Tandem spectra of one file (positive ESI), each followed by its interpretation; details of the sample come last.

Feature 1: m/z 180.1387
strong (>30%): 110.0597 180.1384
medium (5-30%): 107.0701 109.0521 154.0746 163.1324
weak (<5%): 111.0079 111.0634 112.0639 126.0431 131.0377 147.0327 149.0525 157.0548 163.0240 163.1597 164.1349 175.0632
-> Composition C11H18NO+; not identified further. Estimated probability 1.00. Eluted at 2.8 min.
Peak assignments: 109.0521 C6H7NO+• | 110.0597 C6H8NO+ (loss of C5H10) | 180.1384 C11H18NO+ (precursor)

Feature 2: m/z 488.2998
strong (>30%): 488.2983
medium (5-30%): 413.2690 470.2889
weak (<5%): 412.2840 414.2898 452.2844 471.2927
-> glycocholic acid, CC(CCC(=O)NCC(=O)O)C1CCC2C3C(O)CC4CC(O)CCC4(C)C3CC(O)C12C or a close isomer (C26H43NO6, [M+Na]+). Likely class: Steroids and steroid derivatives. Estimated probability 0.91. Eluted at 3.0 min.
Peak assignments: 413.2690 C26H37O4+ (loss of H6NNaO2) | 470.2889 C26H41NNaO5+ (loss of H2O) | 471.2927 C26H42NNaO5+• | 488.2983 C26H43NNaO6+ (precursor)
Structure candidates for C26H43NO6 [M+Na]+, most likely first: glycocholic acid, CC(CCC(=O)NCC(=O)O)C1CCC2C3C(O)CC4CC(O)CCC4(C)C3CC(O)C12C: 34% | glycohyocholic acid, CC(CCC(=O)NCC(=O)O)C1CCC2C3C(O)C(O)C4CC(O)CCC4(C)C3CCC12C: 8% | CC(CCC(=O)NCC(=O)O)C1CCC2C3CC(O)C4CC(O)CCC4(C)C3CC(O)C12C: 7% | CC(CCC(=O)NCC(=O)O)C1CCC2C3(O)CCC4CC(O)CCC4(C)C3CC(O)C12C: 5% | other: 46%

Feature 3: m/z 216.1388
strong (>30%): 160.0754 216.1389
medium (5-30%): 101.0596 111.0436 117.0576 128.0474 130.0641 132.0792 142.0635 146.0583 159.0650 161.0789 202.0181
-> Composition C14H18NO+; not identified further. This ion alone may not settle the call. Estimated probability 0.95. Eluted at 3.3 min.
Peak assignments: 130.0641 C9H8N+ (loss of C5H10O) | 160.0754 C10H10NO+ (loss of C4H8) | 216.1389 C14H18NO+ (precursor)

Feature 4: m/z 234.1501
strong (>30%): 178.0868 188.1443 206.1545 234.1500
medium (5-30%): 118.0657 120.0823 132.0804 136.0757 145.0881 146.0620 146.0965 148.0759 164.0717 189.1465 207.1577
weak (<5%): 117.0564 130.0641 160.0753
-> Composition C14H20NO2+; not identified further. Estimated probability 1.00. Eluted at 3.4 min.
Peak assignments: 118.0657 C8H8N+ | 130.0641 C9H8N+ | 132.0804 C9H10N+ | 136.0757 C8H10NO+ (loss of C6H10O) | 146.0965 C10H12N+ (loss of C4H8O2) | 148.0759 C9H10NO+ (loss of C5H10O) | 160.0753 C10H10NO+ (loss of C4H10O) | 178.0868 C10H12NO2+ (loss of C4H8) | 188.1443 C13H18N+ (loss of CH2O2) | 206.1545 C13H20NO+ (loss of CO) | 234.1500 C14H20NO2+ (precursor)

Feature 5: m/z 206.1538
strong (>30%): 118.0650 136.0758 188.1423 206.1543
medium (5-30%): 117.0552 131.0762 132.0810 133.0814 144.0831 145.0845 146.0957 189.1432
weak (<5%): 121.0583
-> C13H20NO+; most likely C13H19NO as [M+H]+. No structure assigned. Estimated probability 0.88. Eluted at 5.8 min.
Peak assignments: 118.0650 C8H8N+ (loss of C5H12O) | 132.0810 C9H10N+ (loss of C4H10O) | 136.0758 C8H10NO+ (loss of C5H10) | 146.0957 C10H12N+ (loss of C3H8O) | 188.1423 C13H18N+ (loss of H2O) | 206.1543 C13H20NO+ (precursor)

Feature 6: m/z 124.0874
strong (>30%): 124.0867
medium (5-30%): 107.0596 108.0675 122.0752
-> C6H10N3+; most likely C6H9N3 as [M+H]+. No structure assigned. Estimated probability 0.96. Eluted at 11.0 min.
Peak assignments: 107.0596 C6H7N2+ (loss of NH3) | 108.0675 C6H8N2+• | 124.0867 C6H10N3+ (precursor)
Structure candidates for C6H9N3 [M+H]+, most likely first: benzene-1,3,5-triamine, Nc1cc(N)cc(N)c1: 37% | benzene-1,2,4-triamine, Nc1ccc(N)c(N)c1: 24% | 2,3,5,6-tetrahydro-1H-pyrazolo[4,3-c]pyridine, C1=C2CNNC2=CCN1: 8% | other: 31%

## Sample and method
Organism or sample type: Cyanobacteria
Acquired on: maXis
Data set: Cyanobacteria Plate 32 33 34
Tags: cyanobacterial extracts
